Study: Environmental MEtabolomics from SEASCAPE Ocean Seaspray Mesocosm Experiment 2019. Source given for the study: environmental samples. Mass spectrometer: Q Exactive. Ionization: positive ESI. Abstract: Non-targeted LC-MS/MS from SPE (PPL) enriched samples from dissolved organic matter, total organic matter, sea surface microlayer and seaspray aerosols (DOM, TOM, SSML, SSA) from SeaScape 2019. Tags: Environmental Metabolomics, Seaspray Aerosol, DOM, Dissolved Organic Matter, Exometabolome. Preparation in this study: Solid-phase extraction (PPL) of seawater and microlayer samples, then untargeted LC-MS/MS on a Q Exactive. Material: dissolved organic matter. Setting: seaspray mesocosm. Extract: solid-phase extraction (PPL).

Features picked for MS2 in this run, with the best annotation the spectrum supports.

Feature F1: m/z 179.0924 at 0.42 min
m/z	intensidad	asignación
95.0599	121	C5H7N2+
133.1008	53
137.0604	27
137.0819	1000	C6H9N4+
151.0749	31
161.0821	31
161.0958	37
179.0924	84	C8H11N4O+ precursor
Call: Ion formula C8H11N4O+; adduct and structure open.

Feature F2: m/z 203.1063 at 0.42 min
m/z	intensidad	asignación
85.9505	20
107.0490	20
131.0846	23
133.1008	41	C10H13+
135.9105	21
147.0447	21
147.0801	63	C10H11O+
157.1007	66	C12H13+
159.0815	22
161.0956	799	C11H13O+
175.0746	104	C11H11O2+
175.1113	193	C12H15O+
185.0582	32
185.0961	52	C13H13O+
195.7939	20
203.1064	1000	C13H15O2+ precursor
Call: Ion formula C13H15O2+; adduct and structure open.

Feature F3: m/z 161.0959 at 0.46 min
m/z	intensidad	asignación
54.0506	8
56.0659	8
68.0488	9
91.0537	10	C7H7+
93.0439	19
102.8803	8
105.0695	100	C8H9+
119.0846	30	C9H11+
120.0544	23
121.0634	16
123.8338	8
131.0849	14	C10H11+
133.0647	61	C9H9O+
133.1009	127	C10H13+
143.0841	20
146.0719	40	C10H10O+•
161.0957	1000	C11H13O+ precursor
Call: Ion formula C11H13O+; adduct and structure open. May be an in-source fragment.

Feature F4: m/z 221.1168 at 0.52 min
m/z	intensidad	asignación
111.0437	57	C6H7O2+
119.0854	71	C9H11+
121.0638	69	C8H9O+
133.0640	57	C9H9O+
133.1010	88	C10H13+
137.0593	147	C8H9O2+
147.0802	69	C10H11O+
147.1156	66	C11H15+
149.0232	192	C8H5O3+
151.0749	66	C9H11O2+
161.0956	149	C11H13O+
163.0391	104	C9H7O3+
165.0543	979	C9H9O3+
175.1115	144	C12H15O+
175.1476	60
179.1063	1000	C11H15O2+
193.0479	67
193.0862	68	C11H13O3+
193.1228	135
203.0699	78
203.1058	169	C13H15O2+
221.1159	997	C13H17O3+ precursor
Call: Ion formula C13H17O3+; adduct and structure open.

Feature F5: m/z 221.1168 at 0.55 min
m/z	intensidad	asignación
111.0433	33	C6H7O2+
111.0789	39
133.0996	32
135.0435	46	C8H7O2+
135.0795	41	C9H11O+
137.0588	134	C8H9O2+
149.0227	170	C8H5O3+
161.0583	65	C10H9O2+
161.0821	32
161.0955	117	C11H13O+
161.1314	48
163.0370	92
165.0541	803	C9H9O3+
165.0898	44	C10H13O2+
175.0730	46
175.1111	146	C12H15O+
179.1061	691	C11H15O2+
193.0476	41
193.0844	31
193.1204	88
203.1056	145	C13H15O2+
221.1156	1000	C13H17O3+ precursor
Call: Ion formula C13H17O3+; adduct and structure open.

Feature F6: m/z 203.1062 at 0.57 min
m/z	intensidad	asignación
83.8777	50
118.8769	53
157.0993	54
161.0959	720	C11H13O+
175.1109	255	C12H15O+
185.0942	61
203.1060	1000	C13H15O2+ precursor
Call: Ion formula C13H15O2+; adduct and structure open.

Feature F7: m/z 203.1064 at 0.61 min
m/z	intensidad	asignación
64.9684	25
82.9221	21
89.0230	21
105.0691	41	C8H9+
119.0851	23
120.0559	33
129.0692	24
131.0849	45	C10H11+
133.1008	23
143.0854	23
147.0800	61	C10H11O+
157.0647	42	C11H9O+
157.1008	118	C12H13+
161.0958	722	C11H13O+
161.1301	23
175.0745	81	C11H11O2+
175.1115	197	C12H15O+
185.0593	26
185.0964	35	C13H13O+
200.9454	21
203.1058	1000	C13H15O2+ precursor
Call: Ion formula C13H15O2+; adduct and structure open.

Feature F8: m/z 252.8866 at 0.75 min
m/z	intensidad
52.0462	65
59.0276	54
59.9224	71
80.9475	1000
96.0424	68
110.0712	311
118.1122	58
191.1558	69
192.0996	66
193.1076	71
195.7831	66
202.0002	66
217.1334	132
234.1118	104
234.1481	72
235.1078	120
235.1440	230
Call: Not annotated.

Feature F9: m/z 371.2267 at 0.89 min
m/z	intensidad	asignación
87.0436	35
89.0593	1000	C4H9O2+
107.0698	80	C4H11O3+
130.0861	21
133.0856	419	C6H13O3+
177.1128	43
255.0831	32
Call: Octaethylene glycol, OCCOCCOCCOCCOCCOCCOCCOCCO or a close isomer (C16H34O9, [M+H]+). Class: Organooxygen compounds.
Structure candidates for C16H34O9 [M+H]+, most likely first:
  Octaethylene glycol, OCCOCCOCCOCCOCCOCCOCCOCCO, p=0.46
  none of these, p=0.54

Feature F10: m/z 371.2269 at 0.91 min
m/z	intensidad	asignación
87.0436	41	C4H7O2+
89.0593	1000	C4H9O2+
107.0699	94	C4H11O3+
130.0856	29
133.0856	487	C6H13O3+
177.1113	38
255.0831	33
349.1620	21
Call: Octaethylene glycol, OCCOCCOCCOCCOCCOCCOCCOCCO or a close isomer (C16H34O9, [M+H]+). Class: Organooxygen compounds.
Structure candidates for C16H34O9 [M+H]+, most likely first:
  Octaethylene glycol, OCCOCCOCCOCCOCCOCCOCCOCCO, p=0.46
  none of these, p=0.54

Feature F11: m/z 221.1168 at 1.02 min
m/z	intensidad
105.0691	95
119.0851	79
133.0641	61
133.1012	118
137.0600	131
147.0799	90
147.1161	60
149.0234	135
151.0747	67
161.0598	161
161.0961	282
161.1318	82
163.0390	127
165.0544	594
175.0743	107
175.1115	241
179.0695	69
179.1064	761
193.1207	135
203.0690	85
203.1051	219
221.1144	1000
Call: Unassigned.

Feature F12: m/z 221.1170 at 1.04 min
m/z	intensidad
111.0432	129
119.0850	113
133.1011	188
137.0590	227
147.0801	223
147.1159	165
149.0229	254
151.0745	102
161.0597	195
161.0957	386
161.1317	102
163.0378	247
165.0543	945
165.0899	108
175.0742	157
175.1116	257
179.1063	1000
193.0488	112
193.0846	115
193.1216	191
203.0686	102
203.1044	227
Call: Not annotated.

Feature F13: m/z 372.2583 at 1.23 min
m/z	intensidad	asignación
53.0718	36
82.0440	45
89.0594	1000	C4H9O2+
90.0627	87
95.9517	44
100.0322	45
107.0699	94	C4H11O3+
124.0759	42
126.8984	41
133.0856	710	C6H13O3+
134.0891	99
151.0954	46	C6H15O4+
166.0867	44	C9H12NO2+
177.1118	98	C8H17O4+
200.0710	43
221.2197	45
246.0740	46
286.7523	45
312.1022	68
315.8519	48
354.1523	73
354.1928	60
Call: C16H38NO8+; most likely C16H34O8 as [M+NH4]+. No structure assigned.
Structure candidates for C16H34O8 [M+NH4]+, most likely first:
  CCOCCOCCOCCOCCOCCOCCOCCO, p=0.30
  none of these, p=0.70

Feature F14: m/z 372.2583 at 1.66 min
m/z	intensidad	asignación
51.0302	59
63.0101	66
68.9649	68
69.9005	66
89.0593	1000	C4H9O2+
90.0629	108
93.8831	62
103.9712	61
107.0700	166	C4H11O3+
117.1508	62
133.0646	79	C9H9O+
133.0857	820	C6H13O3+
156.0573	60
177.1118	115	C8H17O4+
254.3093	63
322.9552	67
328.9320	61
Call: C16H38NO8+; most likely C16H34O8 as [M+NH4]+. No structure assigned. Class: Organooxygen compounds.
Structure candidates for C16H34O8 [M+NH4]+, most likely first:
  CCOCCOCCOCCOCCOCCOCCOCCO, p=0.30
  none of these, p=0.70

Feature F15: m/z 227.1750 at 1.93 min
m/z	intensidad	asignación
69.0692	5
83.0851	5
96.0803	68	C6H10N+
100.1116	171	C6H14N+
113.1070	19	C6H13N2+
114.0909	92	C6H12NO+
115.0751	6
209.1643	220	C12H21N2O+
227.1747	1000	C12H23N2O2+ precursor
Call: Ion formula C12H23N2O2+; adduct and structure open.

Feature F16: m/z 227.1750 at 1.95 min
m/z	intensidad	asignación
96.0804	67	C6H10N+
100.1117	193	C6H14N+
113.1070	17	C6H13N2+
114.0910	90	C6H12NO+
115.0750	9
199.1107	6
209.1644	227	C12H21N2O+
210.1492	5
227.1749	1000	C12H23N2O2+ precursor
Call: C12H23N2O2+; most likely C12H22N2O2 as [M+H]+. No structure assigned.
Structure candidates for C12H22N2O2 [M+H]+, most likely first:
  1,8-diazacyclotetradeca-7,14-diene-7,14-diol, OC1=NCCCCCC(O)=NCCCCC1, p=0.42
  1,8-diazacyclotetradecane-2,7-dione, O=C1CCCCC(=O)NCCCCCCN1, p=0.11
  6-(3,4,5,6-tetrahydro-2H-azepin-7-ylamino)hexanoic acid, O=C(O)CCCCCNC1=NCCCCC1, p=0.06
  none of these, p=0.41

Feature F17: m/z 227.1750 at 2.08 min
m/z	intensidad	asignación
83.0851	17
96.0804	63	C6H10N+
100.1117	559	C6H14N+
113.1071	15
114.0910	81	C6H12NO+
209.1644	347	C12H21N2O+
227.1749	1000	C12H23N2O2+ precursor
Call: Ion formula C12H23N2O2+; adduct and structure open.

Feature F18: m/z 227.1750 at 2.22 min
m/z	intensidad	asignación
83.0852	31
96.0805	37
100.1117	1000	C6H14N+
114.0910	45	C6H12NO+
209.1646	396	C12H21N2O+
227.1751	743	C12H23N2O2+ precursor
Call: Ion formula C12H23N2O2+; adduct and structure open.

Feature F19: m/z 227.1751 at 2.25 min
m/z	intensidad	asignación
83.0852	33
96.0805	34
100.1117	1000	C6H14N+
114.0911	44	C6H12NO+
209.1646	403	C12H21N2O+
227.1751	743	C12H23N2O2+ precursor
Call: Ion formula C12H23N2O2+; adduct and structure open.

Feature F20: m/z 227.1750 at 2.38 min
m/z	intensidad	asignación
83.0852	32
96.0805	25
100.1117	1000	C6H14N+
114.0910	31
209.1645	378	C12H21N2O+
227.1750	641	C12H23N2O2+ precursor
Call: Ion formula C12H23N2O2+; adduct and structure open.

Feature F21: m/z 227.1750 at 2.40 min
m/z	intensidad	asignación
83.0852	34
96.0804	26
100.1117	1000	C6H14N+
114.0910	33
209.1645	361	C12H21N2O+
227.1751	632	C12H23N2O2+ precursor
Call: Ion formula C12H23N2O2+; adduct and structure open.

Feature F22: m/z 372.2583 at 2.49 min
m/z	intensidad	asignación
71.9992	42
80.0213	45
89.0593	1000	C4H9O2+
90.0626	144
107.0697	99	C4H11O3+
133.0857	697	C6H13O3+
134.0889	83
137.0587	41	C8H9O2+
154.0992	42
174.1169	45
177.1113	104	C8H17O4+
181.0758	41
197.0233	44
232.0963	48
234.7811	39
241.9468	39
281.1041	46
335.3185	43
Call: C16H38NO8+; most likely C16H34O8 as [M+NH4]+. No structure assigned. Class: Organooxygen compounds.
Structure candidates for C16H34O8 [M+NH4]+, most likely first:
  CCOCCOCCOCCOCCOCCOCCOCCO, p=0.30
  none of these, p=0.70

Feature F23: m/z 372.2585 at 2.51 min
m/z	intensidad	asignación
71.0147	52
79.9477	43
86.0933	44
89.0593	1000	C4H9O2+
90.0625	101
96.9067	49
107.0691	74	C4H11O3+
115.0384	46	C5H7O3+
133.0855	720	C6H13O3+
147.9378	48
177.1116	99	C8H17O4+
185.0580	48
252.8823	50
283.1734	58	C12H27O7+
354.1856	46
Call: C16H38NO8+; most likely C16H34O8 as [M+NH4]+. No structure assigned.
Structure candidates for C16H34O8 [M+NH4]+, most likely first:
  CCOCCOCCOCCOCCOCCOCCOCCO, p=0.30
  none of these, p=0.70

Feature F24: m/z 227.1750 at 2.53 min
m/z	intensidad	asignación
83.0852	29
96.0805	23
100.1117	1000	C6H14N+
114.0910	32
209.1645	372	C12H21N2O+
227.1750	648	C12H23N2O2+ precursor
Call: Ion formula C12H23N2O2+; adduct and structure open.

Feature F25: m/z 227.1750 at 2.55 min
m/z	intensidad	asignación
83.0852	32
96.0805	28
100.1117	1000	C6H14N+
114.0911	33
117.1384	20
209.1646	393	C12H21N2O+
227.1751	664	C12H23N2O2+ precursor
Call: Ion formula C12H23N2O2+; adduct and structure open.
